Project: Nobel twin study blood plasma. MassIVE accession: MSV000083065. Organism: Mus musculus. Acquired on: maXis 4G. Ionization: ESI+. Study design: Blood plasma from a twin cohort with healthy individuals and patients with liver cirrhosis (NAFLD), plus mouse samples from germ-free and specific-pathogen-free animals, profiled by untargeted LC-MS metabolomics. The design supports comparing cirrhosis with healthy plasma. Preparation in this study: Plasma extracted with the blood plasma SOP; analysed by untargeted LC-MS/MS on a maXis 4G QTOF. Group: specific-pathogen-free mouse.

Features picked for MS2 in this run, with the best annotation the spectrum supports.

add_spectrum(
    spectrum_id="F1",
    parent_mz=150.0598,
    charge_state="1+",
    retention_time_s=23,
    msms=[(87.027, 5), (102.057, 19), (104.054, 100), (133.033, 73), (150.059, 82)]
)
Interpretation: [M+H]+ of C5H11NO2S: Methionine, CSCCC(N)C(=O)O. Class: Carboxylic acids and derivatives.
Peaks: 87.027 = C4H7S+; 102.057 = C4H8NO2+; 104.054 = C4H10NS+; 133.033 = C5H9O2S+; 150.059 = C5H12NO2S+ (precursor)
Structure candidates for C5H11NO2S [M+H]+, most likely first: Methionine, CSCCC(N)C(=O)O (0.91); none of these (0.09)

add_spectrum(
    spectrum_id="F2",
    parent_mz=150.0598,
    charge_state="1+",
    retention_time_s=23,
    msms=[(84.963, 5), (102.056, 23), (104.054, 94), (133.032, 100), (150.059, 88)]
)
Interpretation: [M+H]+ of C5H11NO2S: Methionine, CSCCC(N)C(=O)O. Class: Carboxylic acids and derivatives.
Peaks: 102.056 = C4H8NO2+; 104.054 = C4H10NS+; 133.032 = C5H9O2S+; 150.059 = C5H12NO2S+ (precursor)
Structure candidates for C5H11NO2S [M+H]+, most likely first: Methionine, CSCCC(N)C(=O)O (0.91); none of these (0.09)

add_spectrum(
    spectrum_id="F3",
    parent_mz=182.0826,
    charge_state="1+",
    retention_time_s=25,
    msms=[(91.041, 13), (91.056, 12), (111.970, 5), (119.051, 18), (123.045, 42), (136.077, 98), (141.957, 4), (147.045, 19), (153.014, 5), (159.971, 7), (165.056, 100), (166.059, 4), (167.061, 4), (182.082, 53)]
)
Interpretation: Level 2: Tyrosine | C9H11NO3 | [M+H]+ | NC(Cc1ccc(O)cc1)C(=O)O.
Peaks: 91.056 = C7H7+; 119.051 = C8H7O+; 123.045 = C7H7O2+; 136.077 = C8H10NO+; 147.045 = C9H7O2+; 165.056 = C9H9O3+; 182.082 = C9H12NO3+ (precursor)

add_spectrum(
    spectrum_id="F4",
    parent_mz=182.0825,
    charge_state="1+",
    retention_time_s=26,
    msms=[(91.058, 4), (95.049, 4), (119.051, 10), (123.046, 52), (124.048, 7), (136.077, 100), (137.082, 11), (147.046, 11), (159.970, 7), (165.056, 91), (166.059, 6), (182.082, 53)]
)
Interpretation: Tentative: Tyrosine (C9H11NO3, [M+H]+), NC(Cc1ccc(O)cc1)C(=O)O, or a close isomer. Compound class: Organic acids and derivatives > Carboxylic acids and derivatives.
Peaks: 95.049 = C6H7O+; 119.051 = C8H7O+; 123.046 = C7H7O2+; 136.077 = C8H10NO+; 147.046 = C9H7O2+; 165.056 = C9H9O3+; 182.082 = C9H12NO3+ (precursor)

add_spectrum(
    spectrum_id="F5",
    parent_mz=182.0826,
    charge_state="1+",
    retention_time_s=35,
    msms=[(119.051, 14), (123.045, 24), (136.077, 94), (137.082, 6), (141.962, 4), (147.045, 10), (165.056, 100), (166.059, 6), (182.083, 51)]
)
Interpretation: Putatively Tyrosine (C9H11NO3, [M+H]+): NC(Cc1ccc(O)cc1)C(=O)O. (Organic acids and derivatives / Carboxylic acids and derivatives).
Peaks: 123.045 = C7H7O2+; 136.077 = C8H10NO+; 147.045 = C9H7O2+; 165.056 = C9H9O3+; 182.083 = C9H12NO3+ (precursor)

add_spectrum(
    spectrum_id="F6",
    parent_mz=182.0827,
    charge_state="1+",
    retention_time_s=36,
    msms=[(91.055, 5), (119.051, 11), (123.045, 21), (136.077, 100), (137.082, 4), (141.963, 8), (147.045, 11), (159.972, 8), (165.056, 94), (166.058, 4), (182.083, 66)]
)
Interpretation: Tyrosine, C9H11NO3, [M+H]+, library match (level 2). SMILES NC(Cc1ccc(O)cc1)C(=O)O.
Peaks: 91.055 = C7H7+; 119.051 = C8H7O+; 123.045 = C7H7O2+; 136.077 = C8H10NO+; 147.045 = C9H7O2+; 165.056 = C9H9O3+; 182.083 = C9H12NO3+ (precursor)

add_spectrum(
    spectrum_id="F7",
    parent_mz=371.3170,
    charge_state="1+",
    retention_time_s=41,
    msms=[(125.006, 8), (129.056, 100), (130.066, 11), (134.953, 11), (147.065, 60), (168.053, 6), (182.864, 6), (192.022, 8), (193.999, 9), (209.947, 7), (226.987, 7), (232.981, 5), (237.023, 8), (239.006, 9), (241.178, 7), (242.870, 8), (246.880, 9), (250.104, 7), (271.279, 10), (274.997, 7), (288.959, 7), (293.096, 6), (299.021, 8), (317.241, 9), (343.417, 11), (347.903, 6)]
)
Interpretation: The ion is C22H43O4+.
Peaks: 129.056 = C6H9O3+; 147.065 = C6H11O4+

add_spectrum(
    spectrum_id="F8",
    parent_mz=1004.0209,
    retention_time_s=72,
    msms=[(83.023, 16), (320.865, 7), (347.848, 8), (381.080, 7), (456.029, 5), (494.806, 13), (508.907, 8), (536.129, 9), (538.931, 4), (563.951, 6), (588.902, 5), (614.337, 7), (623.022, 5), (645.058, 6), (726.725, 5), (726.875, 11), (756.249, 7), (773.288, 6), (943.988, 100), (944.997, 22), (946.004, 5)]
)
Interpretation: No annotation.

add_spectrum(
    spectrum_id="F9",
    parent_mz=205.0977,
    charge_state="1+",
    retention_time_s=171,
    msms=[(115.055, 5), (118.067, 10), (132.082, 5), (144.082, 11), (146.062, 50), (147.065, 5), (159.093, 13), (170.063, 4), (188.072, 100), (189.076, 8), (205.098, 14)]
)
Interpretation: C11H12N2O2, seen as [M+H]+. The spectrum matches Tryptophan, NC(Cc1c[nH]c2ccccc12)C(=O)O (MSI level 2). Alternative with the same formula: O=C(O)CNCc1c[nH]c2ccccc12.
Peaks: 118.067 = C8H8N+; 132.082 = C9H10N+; 144.082 = C10H10N+; 146.062 = C9H8NO+; 159.093 = C10H11N2+; 188.072 = C11H10NO2+; 205.098 = C11H13N2O2+ (precursor)

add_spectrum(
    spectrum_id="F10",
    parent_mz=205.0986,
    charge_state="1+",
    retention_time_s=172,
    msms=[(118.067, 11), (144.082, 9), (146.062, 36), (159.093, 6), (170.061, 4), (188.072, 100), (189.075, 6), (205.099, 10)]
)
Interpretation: Putatively Tryptophan (C11H12N2O2, [M+H]+): NC(Cc1c[nH]c2ccccc12)C(=O)O Could also be O=C(O)CNCc1c[nH]c2ccccc12. Compound class: Indoles and derivatives.
Peaks: 118.067 = C8H8N+; 144.082 = C10H10N+; 146.062 = C9H8NO+; 159.093 = C10H11N2+; 170.061 = C11H8NO+; 188.072 = C11H10NO2+; 205.099 = C11H13N2O2+ (precursor)

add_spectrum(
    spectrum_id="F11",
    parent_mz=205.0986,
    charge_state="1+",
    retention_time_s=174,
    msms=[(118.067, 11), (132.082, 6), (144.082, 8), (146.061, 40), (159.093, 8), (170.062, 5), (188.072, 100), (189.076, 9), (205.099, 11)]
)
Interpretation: Neutral formula C11H12N2O2 ([M+H]+); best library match Tryptophan, SMILES NC(Cc1c[nH]c2ccccc12)C(=O)O. The spectrum does not separate it from O=C(O)CNCc1c[nH]c2ccccc12.
Peaks: 118.067 = C8H8N+; 132.082 = C9H10N+; 144.082 = C10H10N+; 146.061 = C9H8NO+; 159.093 = C10H11N2+; 170.062 = C11H8NO+; 188.072 = C11H10NO2+; 205.099 = C11H13N2O2+ (precursor)

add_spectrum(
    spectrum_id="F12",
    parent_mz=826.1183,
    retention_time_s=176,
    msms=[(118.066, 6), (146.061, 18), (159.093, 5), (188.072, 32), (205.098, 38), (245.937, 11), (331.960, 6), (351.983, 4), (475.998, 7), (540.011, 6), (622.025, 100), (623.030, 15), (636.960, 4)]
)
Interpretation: Not annotated.

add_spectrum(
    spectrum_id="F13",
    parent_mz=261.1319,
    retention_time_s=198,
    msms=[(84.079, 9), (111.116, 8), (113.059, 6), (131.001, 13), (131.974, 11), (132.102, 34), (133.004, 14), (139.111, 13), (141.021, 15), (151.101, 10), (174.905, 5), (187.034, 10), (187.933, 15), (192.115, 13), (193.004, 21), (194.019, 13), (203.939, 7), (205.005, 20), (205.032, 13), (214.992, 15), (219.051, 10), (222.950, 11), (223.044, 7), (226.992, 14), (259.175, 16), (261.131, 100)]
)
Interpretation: Unassigned.

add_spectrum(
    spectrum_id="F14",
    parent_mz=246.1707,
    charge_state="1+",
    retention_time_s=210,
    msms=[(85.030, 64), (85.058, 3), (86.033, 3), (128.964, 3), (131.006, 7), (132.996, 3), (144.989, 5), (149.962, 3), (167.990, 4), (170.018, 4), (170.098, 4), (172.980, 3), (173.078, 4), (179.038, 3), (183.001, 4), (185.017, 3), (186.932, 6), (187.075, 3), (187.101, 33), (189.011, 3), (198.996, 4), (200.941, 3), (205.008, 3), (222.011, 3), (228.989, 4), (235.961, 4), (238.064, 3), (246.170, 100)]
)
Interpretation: The ion is C12H24NO4+.
Peaks: 85.030 = C4H5O2+; 246.170 = C12H24NO4+ (precursor)

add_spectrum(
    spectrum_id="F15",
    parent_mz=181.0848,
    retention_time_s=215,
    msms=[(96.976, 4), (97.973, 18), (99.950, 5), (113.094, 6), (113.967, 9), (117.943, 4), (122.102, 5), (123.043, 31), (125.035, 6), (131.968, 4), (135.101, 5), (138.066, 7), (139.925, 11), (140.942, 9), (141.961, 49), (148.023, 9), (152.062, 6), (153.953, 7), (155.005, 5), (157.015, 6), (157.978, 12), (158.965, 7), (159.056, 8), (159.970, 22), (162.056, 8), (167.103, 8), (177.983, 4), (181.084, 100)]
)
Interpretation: Not annotated.

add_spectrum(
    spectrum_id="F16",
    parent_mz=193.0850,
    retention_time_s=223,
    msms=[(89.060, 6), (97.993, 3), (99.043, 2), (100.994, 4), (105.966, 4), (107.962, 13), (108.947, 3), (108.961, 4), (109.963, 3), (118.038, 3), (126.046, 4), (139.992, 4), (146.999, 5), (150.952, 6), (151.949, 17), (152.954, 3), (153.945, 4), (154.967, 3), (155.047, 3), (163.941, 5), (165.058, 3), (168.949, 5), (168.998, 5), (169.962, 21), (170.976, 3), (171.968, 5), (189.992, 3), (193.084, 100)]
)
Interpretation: No annotation.

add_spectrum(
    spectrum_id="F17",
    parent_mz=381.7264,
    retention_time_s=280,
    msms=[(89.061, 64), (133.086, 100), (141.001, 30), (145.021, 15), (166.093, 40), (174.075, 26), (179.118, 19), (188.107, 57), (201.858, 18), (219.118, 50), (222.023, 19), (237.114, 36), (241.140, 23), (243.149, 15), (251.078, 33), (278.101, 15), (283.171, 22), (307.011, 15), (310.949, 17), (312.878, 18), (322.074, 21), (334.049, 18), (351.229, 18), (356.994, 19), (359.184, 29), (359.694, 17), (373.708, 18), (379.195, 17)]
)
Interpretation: No confident match or formula.

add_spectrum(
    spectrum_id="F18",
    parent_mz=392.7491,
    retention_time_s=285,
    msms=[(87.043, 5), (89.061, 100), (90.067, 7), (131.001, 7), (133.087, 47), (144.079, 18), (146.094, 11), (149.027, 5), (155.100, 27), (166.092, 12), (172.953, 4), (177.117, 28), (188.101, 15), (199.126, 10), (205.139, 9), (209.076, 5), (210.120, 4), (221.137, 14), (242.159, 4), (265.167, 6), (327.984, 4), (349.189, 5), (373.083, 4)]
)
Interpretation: Unknown.

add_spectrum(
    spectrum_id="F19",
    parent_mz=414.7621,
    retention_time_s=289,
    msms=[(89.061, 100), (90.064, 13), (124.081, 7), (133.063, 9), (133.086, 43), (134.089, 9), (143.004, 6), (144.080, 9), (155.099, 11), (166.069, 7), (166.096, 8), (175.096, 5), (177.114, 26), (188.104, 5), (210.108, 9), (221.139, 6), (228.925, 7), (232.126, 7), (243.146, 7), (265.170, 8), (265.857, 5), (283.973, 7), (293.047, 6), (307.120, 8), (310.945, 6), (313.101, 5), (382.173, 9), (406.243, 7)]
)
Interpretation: Unknown.

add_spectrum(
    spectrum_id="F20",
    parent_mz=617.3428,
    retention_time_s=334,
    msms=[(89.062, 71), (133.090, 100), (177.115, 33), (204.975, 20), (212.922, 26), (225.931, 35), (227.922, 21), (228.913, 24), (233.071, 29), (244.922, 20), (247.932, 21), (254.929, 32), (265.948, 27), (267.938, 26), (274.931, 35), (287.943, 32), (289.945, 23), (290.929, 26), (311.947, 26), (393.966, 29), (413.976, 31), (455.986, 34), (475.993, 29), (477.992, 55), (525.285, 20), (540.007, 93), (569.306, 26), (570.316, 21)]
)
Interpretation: Unknown.

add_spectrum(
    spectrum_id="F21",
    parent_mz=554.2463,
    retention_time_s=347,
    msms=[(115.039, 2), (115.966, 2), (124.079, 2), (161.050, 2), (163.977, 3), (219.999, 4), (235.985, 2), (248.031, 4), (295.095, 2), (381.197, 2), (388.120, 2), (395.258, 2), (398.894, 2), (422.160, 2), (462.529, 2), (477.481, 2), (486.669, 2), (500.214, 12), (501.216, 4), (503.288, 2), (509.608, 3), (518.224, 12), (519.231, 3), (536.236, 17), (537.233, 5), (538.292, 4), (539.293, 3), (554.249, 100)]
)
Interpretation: No annotation.

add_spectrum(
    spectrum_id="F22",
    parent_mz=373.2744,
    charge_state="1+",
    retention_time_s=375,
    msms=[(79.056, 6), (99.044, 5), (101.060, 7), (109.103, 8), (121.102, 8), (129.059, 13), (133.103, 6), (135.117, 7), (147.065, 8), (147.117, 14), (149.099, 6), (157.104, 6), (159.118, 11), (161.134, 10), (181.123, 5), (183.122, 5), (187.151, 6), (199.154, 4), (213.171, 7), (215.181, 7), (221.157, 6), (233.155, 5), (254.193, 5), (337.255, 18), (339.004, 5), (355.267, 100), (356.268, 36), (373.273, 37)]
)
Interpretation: The ion is C24H37O3+. Class: Steroids and steroid derivatives.
Peaks: 79.056 = C6H7+; 101.060 = C5H9O2+; 121.102 = C9H13+; 133.103 = C10H13+; 135.117 = C10H15+; 159.118 = C12H15+; 161.134 = C12H17+; 181.123 = C11H17O2+; 187.151 = C14H19+; 215.181 = C16H23+; 221.157 = C14H21O2+; 233.155 = C15H21O2+; 337.255 = C24H33O+; 355.267 = C24H35O2+; 373.273 = C24H37O3+ (precursor)
